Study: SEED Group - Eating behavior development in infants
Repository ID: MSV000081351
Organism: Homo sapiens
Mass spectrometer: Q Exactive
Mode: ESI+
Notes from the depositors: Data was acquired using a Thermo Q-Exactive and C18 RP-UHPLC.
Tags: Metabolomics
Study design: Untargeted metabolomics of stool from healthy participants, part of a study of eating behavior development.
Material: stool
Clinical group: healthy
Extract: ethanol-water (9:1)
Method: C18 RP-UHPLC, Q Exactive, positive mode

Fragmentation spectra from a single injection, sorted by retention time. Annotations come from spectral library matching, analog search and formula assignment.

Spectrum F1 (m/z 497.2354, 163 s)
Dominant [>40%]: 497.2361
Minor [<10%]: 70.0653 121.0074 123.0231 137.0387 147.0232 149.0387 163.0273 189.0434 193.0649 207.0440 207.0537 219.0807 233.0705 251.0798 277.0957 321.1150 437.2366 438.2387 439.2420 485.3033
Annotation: No annotation.

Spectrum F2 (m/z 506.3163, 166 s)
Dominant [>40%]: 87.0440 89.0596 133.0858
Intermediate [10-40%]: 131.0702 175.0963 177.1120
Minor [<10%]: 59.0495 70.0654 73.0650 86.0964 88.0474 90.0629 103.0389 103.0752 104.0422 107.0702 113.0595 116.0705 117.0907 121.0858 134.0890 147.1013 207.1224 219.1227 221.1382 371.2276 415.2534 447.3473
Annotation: C21H48NO12+; most likely C21H44O12 as [M+NH4]+. No structure assigned. Class: Organooxygen compounds.
Fragment ions: m/z 415.2534 C18H39O10+ (C3H9NO2 lost); m/z 177.1120 C8H17O4+; m/z 175.0963 C8H15O4+; m/z 131.0702 C6H11O3+; m/z 103.0752 C5H11O2+; m/z 103.0389 C4H7O3+; m/z 89.0596 C4H9O2+; m/z 87.0440 C4H7O2+; m/z 59.0495 C3H7O+

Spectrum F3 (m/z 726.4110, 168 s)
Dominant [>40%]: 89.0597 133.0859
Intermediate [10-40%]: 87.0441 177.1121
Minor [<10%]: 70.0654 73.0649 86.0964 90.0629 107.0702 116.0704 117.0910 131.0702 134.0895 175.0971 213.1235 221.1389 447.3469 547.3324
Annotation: C30H64NO18+; most likely C30H60O18 as [M+NH4]+. No structure assigned.
Fragment ions: m/z 547.3324 C24H51O13+ (C6H13NO5 lost); m/z 177.1121 C8H17O4+; m/z 89.0597 C4H9O2+; m/z 87.0441 C4H7O2+
Possible structures for C30H60O18 [M+NH4]+ (probability): OCCOCCOCCOCCOCCOCCOCCOCCOCCOCCOCCOCCOC1OC(CO)C(O)C(O)C1O (in silico) 18%; none of these 82%

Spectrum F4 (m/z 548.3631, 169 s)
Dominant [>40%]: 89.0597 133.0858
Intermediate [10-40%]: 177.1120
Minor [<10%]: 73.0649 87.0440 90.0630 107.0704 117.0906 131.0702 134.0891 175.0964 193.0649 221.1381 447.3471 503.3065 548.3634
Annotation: C24H54NO12+; most likely C24H50O12 as [M+NH4]+. No structure assigned.
Fragment ions: m/z 548.3634 C24H54NO12+ (precursor); m/z 503.3065 C22H47O12+ (C2H7N lost); m/z 177.1120 C8H17O4+; m/z 89.0597 C4H9O2+; m/z 87.0440 C4H7O2+
Possible structures for C24H50O12 [M+NH4]+ (probability): CCOCCOCCOCCOCCOCCOCCOCCOCCOCCOCCOCCO (in silico) 13%; none of these 87%

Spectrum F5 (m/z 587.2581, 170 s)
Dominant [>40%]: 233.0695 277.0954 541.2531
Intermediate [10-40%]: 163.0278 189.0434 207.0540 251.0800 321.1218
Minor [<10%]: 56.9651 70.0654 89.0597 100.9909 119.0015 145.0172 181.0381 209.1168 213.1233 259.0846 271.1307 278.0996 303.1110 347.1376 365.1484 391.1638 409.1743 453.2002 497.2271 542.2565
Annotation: Unassigned.

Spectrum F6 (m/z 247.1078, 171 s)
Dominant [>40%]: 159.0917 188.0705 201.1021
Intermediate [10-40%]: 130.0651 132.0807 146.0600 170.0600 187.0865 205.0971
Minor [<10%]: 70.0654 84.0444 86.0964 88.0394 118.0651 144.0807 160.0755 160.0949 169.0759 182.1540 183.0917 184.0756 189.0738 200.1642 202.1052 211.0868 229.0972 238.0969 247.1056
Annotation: [M+H]+, C13H14N2O3, CC(=O)NC(Cc1c[nH]c2ccccc12)C(=O)O, N-Acetyltryptophan [level 2] Regioisomers cannot be ruled out by MS2.
Fragment ions: m/z 247.1056 C13H15N2O3+ (precursor); m/z 229.0972 C13H13N2O2+ (H2O lost); m/z 211.0868 C13H11N2O+ (2 H2O lost); m/z 205.0971 C11H13N2O2+ (C2H2O lost); m/z 201.1021 C12H13N2O+ (CH2O2 lost); m/z 188.0705 C11H10NO2+ (*C(Cc1c[nH]c2ccccc12)C(=O)O); m/z 187.0865 C11H11N2O+ (C2H4O2 lost); m/z 184.0756 C12H10NO+ (CH5NO2 lost); m/z 183.0917 C12H11N2+ (CH2O2 + H2O lost); m/z 170.0600 C11H8NO+ (C2H7NO2 lost); m/z 169.0759 C11H9N2+ (C2H6O3 lost); m/z 160.0755 C10H10NO+ (C3H5NO2 lost); m/z 159.0917 C10H11N2+ tryptophan immonium; m/z 146.0600 C9H8NO+ (C4H7NO2 lost); m/z 144.0807 C10H10N+ (C3H5NO3 lost); m/z 132.0807 C9H10N+ (*Cc1c[nH]c2ccccc12); m/z 130.0651 C9H8N+ indolylmethyl (quinolinium); m/z 118.0651 C8H8N+ (*c1c[nH]c2ccccc12); m/z 88.0394 C3H6NO2+ (C10H9NO lost)

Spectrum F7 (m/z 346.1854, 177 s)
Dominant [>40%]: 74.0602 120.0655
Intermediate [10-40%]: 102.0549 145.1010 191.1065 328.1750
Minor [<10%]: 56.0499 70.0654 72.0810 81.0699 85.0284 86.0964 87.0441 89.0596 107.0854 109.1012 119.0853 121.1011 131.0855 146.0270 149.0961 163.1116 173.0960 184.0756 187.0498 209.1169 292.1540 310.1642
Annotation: Ion formula C16H28NO7+; adduct and structure open.
Fragment ions: m/z 328.1750 C16H26NO6+ (H2O lost); m/z 310.1642 C16H24NO5+ (2 H2O lost); m/z 292.1540 C16H22NO4+ (3 H2O lost); m/z 209.1169 C12H17O3+ (C4H11NO4 lost); m/z 184.0756 C12H10NO+ (C4H18O6 lost); m/z 163.1116 C11H15O+ (C5H13NO6 lost); m/z 149.0961 C10H13O+ (C6H15NO6 lost); m/z 145.1010 C11H13+; m/z 131.0855 C10H11+; m/z 121.1011 C9H13+; m/z 120.0655 C4H10NO3+; m/z 102.0549 C4H8NO2+; m/z 89.0596 C4H9O2+; m/z 86.0964 C5H12N+; m/z 85.0284 C4H5O2+; m/z 81.0699 C6H9+; m/z 74.0602 C3H8NO+; m/z 70.0654 C4H8N+; m/z 56.0499 C3H6N+

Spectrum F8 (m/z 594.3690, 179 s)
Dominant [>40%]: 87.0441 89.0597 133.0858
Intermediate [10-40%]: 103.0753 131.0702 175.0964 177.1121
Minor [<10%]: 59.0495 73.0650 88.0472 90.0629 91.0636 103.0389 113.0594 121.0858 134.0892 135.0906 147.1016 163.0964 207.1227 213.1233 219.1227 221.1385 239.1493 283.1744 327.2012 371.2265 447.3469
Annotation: C25H56NO14+; most likely C25H52O14 as [M+NH4]+. No structure assigned.
Fragment ions: m/z 177.1121 C8H17O4+; m/z 175.0964 C8H15O4+; m/z 131.0702 C6H11O3+; m/z 121.0858 C5H13O3+; m/z 103.0753 C5H11O2+; m/z 89.0597 C4H9O2+; m/z 87.0441 C4H7O2+; m/z 59.0495 C3H7O+

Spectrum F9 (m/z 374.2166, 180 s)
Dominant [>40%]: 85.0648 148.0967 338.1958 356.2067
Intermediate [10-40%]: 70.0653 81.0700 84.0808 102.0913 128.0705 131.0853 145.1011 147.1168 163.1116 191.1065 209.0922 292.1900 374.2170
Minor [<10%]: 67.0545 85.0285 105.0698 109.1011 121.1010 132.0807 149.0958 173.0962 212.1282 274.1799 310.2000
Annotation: Best ion formula, uncertain: C18H32NO7+.
Fragment ions: m/z 374.2170 C18H32NO7+ (precursor); m/z 356.2067 C18H30NO6+ (H2O lost); m/z 338.1958 C18H28NO5+ (2 H2O lost); m/z 310.2000 C17H28NO4+ (CH2O2 + H2O lost); m/z 292.1900 C17H26NO3+ (CH6O4 lost); m/z 274.1799 C17H24NO2+ (CH8O5 lost); m/z 212.1282 C11H18NO3+ (C7H14O4 lost); m/z 191.1065 C12H15O2+ (C6H17NO5 lost); m/z 173.0962 C12H13O+; m/z 163.1116 C11H15O+; m/z 149.0958 C10H13O+; m/z 148.0967 C6H14NO3+; m/z 147.1168 C11H15+; m/z 145.1011 C11H13+; m/z 132.0807 C9H10N+; m/z 131.0853 C10H11+; m/z 128.0705 C6H10NO2+; m/z 121.1010 C9H13+; m/z 109.1011 C8H13+; m/z 105.0698 C8H9+; m/z 102.0913 C5H12NO+; m/z 85.0648 C5H9O+; m/z 85.0285 C4H5O2+; m/z 84.0808 C5H10N+; m/z 81.0700 C6H9+; m/z 70.0653 C4H8N+; m/z 67.0545 C5H7+

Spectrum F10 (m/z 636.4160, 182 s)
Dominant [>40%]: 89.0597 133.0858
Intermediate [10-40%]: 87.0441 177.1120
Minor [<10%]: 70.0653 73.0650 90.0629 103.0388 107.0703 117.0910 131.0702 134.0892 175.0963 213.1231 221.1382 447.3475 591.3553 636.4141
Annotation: C28H62NO14+; most likely C28H58O14 as [M+NH4]+. No structure assigned.
Fragment ions: m/z 636.4141 C28H62NO14+ (precursor); m/z 177.1120 C8H17O4+; m/z 131.0702 C6H11O3+; m/z 89.0597 C4H9O2+; m/z 87.0441 C4H7O2+
Possible structures for C28H58O14 [M+NH4]+ (probability): CCOCCOCCOCCOCCOCCOCCOCCOCCOCCOCCOCCOCCOCCO 19%; OCCOCCOCCOCCOCCOCCOCCCCOCCOCCOCCOCCOCCOCCO (in silico) 13%; none of these 68%

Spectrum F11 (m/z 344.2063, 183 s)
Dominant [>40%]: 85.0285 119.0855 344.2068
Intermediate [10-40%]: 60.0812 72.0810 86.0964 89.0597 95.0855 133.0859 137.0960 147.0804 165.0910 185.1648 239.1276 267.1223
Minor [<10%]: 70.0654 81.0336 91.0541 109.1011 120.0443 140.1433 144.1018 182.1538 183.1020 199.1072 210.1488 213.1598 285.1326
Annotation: Lipid: CAR 10:2;O2 (C17H29NO6, [M+H]+).
Fragment ions: m/z 344.2068 C17H30NO6+ (precursor); m/z 285.1326 C14H21O6+ (C3H9N lost); m/z 267.1223 C14H19O5+ (C3H11NO lost); m/z 239.1276 C13H19O4+ (C4H11NO2 lost); m/z 210.1488 C12H20NO2+ (C5H10O4 lost); m/z 183.1020 C10H15O3+ (C7H15NO3 lost); m/z 182.1538 C11H20NO+ (C6H10O5 lost); m/z 165.0910 C10H13O2+ (C7H17NO4 lost); m/z 147.0804 C10H11O+ (C7H19NO5 lost); m/z 144.1018 C7H14NO2+; m/z 140.1433 C9H18N+; m/z 137.0960 C9H13O+; m/z 120.0443 C7H6NO+; m/z 119.0855 C9H11+; m/z 109.1011 C8H13+; m/z 95.0855 C7H11+; m/z 91.0541 C7H7+; m/z 89.0597 C4H9O2+; m/z 86.0964 C5H12N+; m/z 85.0285 C4H5O2+; m/z 81.0336 C5H5O+; m/z 72.0810 C4H10N+; m/z 70.0654 C4H8N+; m/z 60.0812 C3H10N+

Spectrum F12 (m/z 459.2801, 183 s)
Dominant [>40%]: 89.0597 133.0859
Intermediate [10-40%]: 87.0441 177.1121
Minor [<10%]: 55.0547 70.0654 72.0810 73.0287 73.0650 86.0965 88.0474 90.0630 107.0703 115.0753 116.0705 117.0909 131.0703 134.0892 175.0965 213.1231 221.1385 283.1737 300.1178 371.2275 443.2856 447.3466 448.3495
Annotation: [M+H]+ of C20H42O11: decaethylene glycol, OCCOCCOCCOCCOCCOCCOCCOCCOCCOCCO. Class: Organooxygen compounds.
Fragment ions: m/z 177.1121 C8H17O4+ (*CCOCCOCCOCCO); m/z 131.0703 C6H11O3+; m/z 115.0753 C6H11O2+; m/z 89.0597 C4H9O2+ (*CCOCCO); m/z 87.0441 C4H7O2+
Possible structures for C20H42O11 [M+H]+ (probability): decaethylene glycol, OCCOCCOCCOCCOCCOCCOCCOCCOCCOCCO 90%; none of these 10%

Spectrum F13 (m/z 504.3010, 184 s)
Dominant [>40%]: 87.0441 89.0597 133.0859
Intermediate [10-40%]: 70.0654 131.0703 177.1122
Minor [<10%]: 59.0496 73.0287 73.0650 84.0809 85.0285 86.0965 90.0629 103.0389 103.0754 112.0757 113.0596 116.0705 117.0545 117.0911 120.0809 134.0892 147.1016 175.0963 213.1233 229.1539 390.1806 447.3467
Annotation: C21H46NO12+; most likely C21H42O12 as [M+NH4]+. No structure assigned.
Fragment ions: m/z 177.1122 C8H17O4+; m/z 175.0963 C8H15O4+; m/z 131.0703 C6H11O3+; m/z 117.0545 C5H9O3+; m/z 113.0596 C6H9O2+; m/z 103.0754 C5H11O2+; m/z 103.0389 C4H7O3+; m/z 89.0597 C4H9O2+; m/z 87.0441 C4H7O2+; m/z 73.0287 C3H5O2+; m/z 59.0496 C3H7O+
Possible structures for C21H42O12 [M+NH4]+ (probability): O=C(O)CCOCCOCCOCCOCCOCCOCCOCCOCCOCCO 43%; COC(=O)COCCOCCOCCOCCOCCOCCOCCOCCOCCO 22%; none of these 35%

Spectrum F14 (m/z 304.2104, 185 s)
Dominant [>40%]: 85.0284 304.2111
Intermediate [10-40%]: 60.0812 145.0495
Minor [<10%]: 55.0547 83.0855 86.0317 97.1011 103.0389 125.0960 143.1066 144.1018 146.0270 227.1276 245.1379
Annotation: Fragments are those of a acylcarnitine. Mass fits CAR 8:0;O, C15H29NO5, as [M+H]+. The places of the oxygens and of any double bond are not determined.
Fragment ions: m/z 304.2111 C15H30NO5+ (precursor); m/z 227.1276 C12H19O4+ (C3H11NO lost); m/z 145.0495 C6H9O4+ (C9H21NO lost); m/z 125.0960 C8H13O+ (C7H17NO4 lost); m/z 103.0389 C4H7O3+; m/z 97.1011 C7H13+; m/z 85.0284 C4H5O2+; m/z 60.0812 C3H10N+

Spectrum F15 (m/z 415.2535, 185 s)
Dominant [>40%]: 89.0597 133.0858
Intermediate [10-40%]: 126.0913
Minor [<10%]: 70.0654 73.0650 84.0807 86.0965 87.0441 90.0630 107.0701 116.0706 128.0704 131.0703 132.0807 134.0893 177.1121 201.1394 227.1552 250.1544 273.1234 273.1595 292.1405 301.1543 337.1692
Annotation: Nonaethylene glycol, OCCOCCOCCOCCOCCOCCOCCOCCOCCO or a close isomer (C18H38O10, [M+H]+).
Fragment ions: m/z 177.1121 C8H17O4+; m/z 89.0597 C4H9O2+; m/z 87.0441 C4H7O2+
Possible structures for C18H38O10 [M+H]+ (probability): Nonaethylene glycol, OCCOCCOCCOCCOCCOCCOCCOCCOCCO 45%; none of these 55%

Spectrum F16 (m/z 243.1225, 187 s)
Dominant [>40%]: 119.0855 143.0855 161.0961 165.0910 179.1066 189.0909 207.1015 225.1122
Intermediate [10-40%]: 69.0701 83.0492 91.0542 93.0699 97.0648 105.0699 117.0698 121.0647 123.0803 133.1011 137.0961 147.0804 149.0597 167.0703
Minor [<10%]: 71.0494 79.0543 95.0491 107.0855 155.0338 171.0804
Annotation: Ion formula C12H19O5+; adduct and structure open.
Fragment ions: m/z 225.1122 C12H17O4+ (H2O lost); m/z 207.1015 C12H15O3+ (2 H2O lost); m/z 189.0909 C12H13O2+ (3 H2O lost); m/z 179.1066 C11H15O2+ (CH2O2 + H2O lost); m/z 171.0804 C12H11O+ (H8O4 lost); m/z 167.0703 C9H11O3+ (C3H8O2 lost); m/z 165.0910 C10H13O2+ (C2H6O3 lost); m/z 161.0961 C11H13O+ (CH6O4 lost); m/z 155.0338 C7H7O4+ (C5H12O lost); m/z 149.0597 C9H9O2+ (C3H10O3 lost); m/z 147.0804 C10H11O+ (C2H8O4 lost); m/z 143.0855 C11H11+ (CH8O5 lost); m/z 137.0961 C9H13O+ (C3H6O4 lost); m/z 123.0803 C8H11O+ (C4H8O4 lost); m/z 121.0647 C8H9O+ (C4H10O4 lost); m/z 119.0855 C9H11+ (C3H8O5 lost); m/z 117.0698 C9H9+ (C3H10O5 lost); m/z 107.0855 C8H11+ (C4H8O5 lost); m/z 105.0699 C8H9+ (C4H10O5 lost); m/z 97.0648 C6H9O+ (C6H10O4 lost); m/z 95.0491 C6H7O+ (C6H12O4 lost); m/z 93.0699 C7H9+ (C5H10O5 lost); m/z 91.0542 C7H7+ (C5H12O5 lost); m/z 83.0492 C5H7O+ (C7H12O4 lost); m/z 79.0543 C6H7+ (C6H12O5 lost); m/z 71.0494 C4H7O+ (C8H12O4 lost); m/z 69.0701 C5H9+ (C7H10O5 lost)

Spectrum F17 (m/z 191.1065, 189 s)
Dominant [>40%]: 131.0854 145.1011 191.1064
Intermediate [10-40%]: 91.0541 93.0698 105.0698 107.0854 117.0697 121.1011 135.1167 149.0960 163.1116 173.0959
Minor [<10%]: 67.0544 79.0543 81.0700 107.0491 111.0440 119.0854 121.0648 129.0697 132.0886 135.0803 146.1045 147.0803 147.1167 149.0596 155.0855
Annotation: Ion formula C12H15O2+; adduct and structure open.
Fragment ions: m/z 191.1064 C12H15O2+ (precursor); m/z 173.0959 C12H13O+ (H2O lost); m/z 163.1116 C11H15O+ (CO lost); m/z 149.0960 C10H13O+ (C2H2O lost); m/z 147.1167 C11H15+ (CO2 lost); m/z 147.0803 C10H11O+ (C2H4O lost); m/z 145.1011 C11H13+ (CH2O2 lost); m/z 135.1167 C10H15+ (C2O2 lost); m/z 131.0854 C10H11+ (C2H4O2 lost); m/z 129.0697 C10H9+ (C2H6O2 lost); m/z 121.1011 C9H13+ (C3H2O2 lost); m/z 119.0854 C9H11+ (C3H4O2 lost); m/z 117.0697 C9H9+ (C3H6O2 lost); m/z 107.0854 C8H11+ (C4H4O2 lost); m/z 107.0491 C7H7O+ (C5H8O lost); m/z 105.0698 C8H9+ (C4H6O2 lost); m/z 93.0698 C7H9+ (C5H6O2 lost); m/z 91.0541 C7H7+ (C5H8O2 lost); m/z 79.0543 C6H7+ (C6H8O2 lost)

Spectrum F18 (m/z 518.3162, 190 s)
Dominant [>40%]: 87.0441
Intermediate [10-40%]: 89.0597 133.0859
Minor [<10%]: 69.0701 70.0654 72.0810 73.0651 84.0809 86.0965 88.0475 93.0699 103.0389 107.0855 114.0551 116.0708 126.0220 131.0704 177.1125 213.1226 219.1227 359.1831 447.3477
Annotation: C22H48NO12+; most likely C22H44O12 as [M+NH4]+. No structure assigned. Class: Carboxylic acids and derivatives.
Fragment ions: m/z 131.0704 C6H11O3+; m/z 89.0597 C4H9O2+; m/z 87.0441 C4H7O2+
Possible structures for C22H44O12 [M+NH4]+ (probability): CC(=O)OCCOCCOCCOCCOCCOCCOCCOCCOCCOCCO (in silico) 21%; COC(=O)CCOCCOCCOCCOCCOCCOCCOCCOCCOCCO 3%; none of these 76%

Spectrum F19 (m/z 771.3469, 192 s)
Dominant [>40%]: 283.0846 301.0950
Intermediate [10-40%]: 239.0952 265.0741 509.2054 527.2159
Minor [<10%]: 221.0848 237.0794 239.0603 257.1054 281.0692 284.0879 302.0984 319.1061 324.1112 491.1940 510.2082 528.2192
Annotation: Not annotated.

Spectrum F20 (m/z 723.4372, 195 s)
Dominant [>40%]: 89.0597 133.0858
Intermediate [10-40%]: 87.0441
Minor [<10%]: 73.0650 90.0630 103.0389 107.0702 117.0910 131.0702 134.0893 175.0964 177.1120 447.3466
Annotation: [M+H]+ of C32H66O17: HO-PEG16-OH, OCCOCCOCCOCCOCCOCCOCCOCCOCCOCCOCCOCCOCCOCCOCCOCCO. Class: Organooxygen compounds.
Fragment ions: m/z 177.1120 C8H17O4+ (*CCOCCOCCOCCO); m/z 131.0702 C6H11O3+; m/z 89.0597 C4H9O2+ (*CCOCCO); m/z 87.0441 C4H7O2+
Possible structures for C32H66O17 [M+H]+ (probability): HO-PEG16-OH, OCCOCCOCCOCCOCCOCCOCCOCCOCCOCCOCCOCCOCCOCCOCCOCCO 95%; none of these 5%

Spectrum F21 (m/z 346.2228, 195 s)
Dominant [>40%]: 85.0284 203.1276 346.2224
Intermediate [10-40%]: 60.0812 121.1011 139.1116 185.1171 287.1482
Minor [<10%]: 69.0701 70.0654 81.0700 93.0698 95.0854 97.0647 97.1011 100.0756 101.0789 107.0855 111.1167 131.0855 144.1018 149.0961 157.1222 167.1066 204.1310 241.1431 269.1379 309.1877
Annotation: acylcarnitine; CAR 10:1;O2; C17H31NO6; [M+H]+.
Fragment ions: m/z 346.2224 C17H32NO6+ (precursor); m/z 287.1482 C14H23O6+ (C3H9N lost); m/z 241.1431 C13H21O4+ (C4H11NO2 lost); m/z 203.1276 C10H19O4+ (C7H13NO2 lost); m/z 185.1171 C10H17O3+ (C7H15NO3 lost); m/z 144.1018 C7H14NO2+; m/z 139.1116 C9H15O+; m/z 121.1011 C9H13+; m/z 100.0756 C5H10NO+; m/z 85.0284 C4H5O2+; m/z 81.0700 C6H9+; m/z 60.0812 C3H10N+

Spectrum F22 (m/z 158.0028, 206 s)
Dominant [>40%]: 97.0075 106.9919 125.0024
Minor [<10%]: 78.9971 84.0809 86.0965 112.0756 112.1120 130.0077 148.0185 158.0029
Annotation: No confident match or formula.
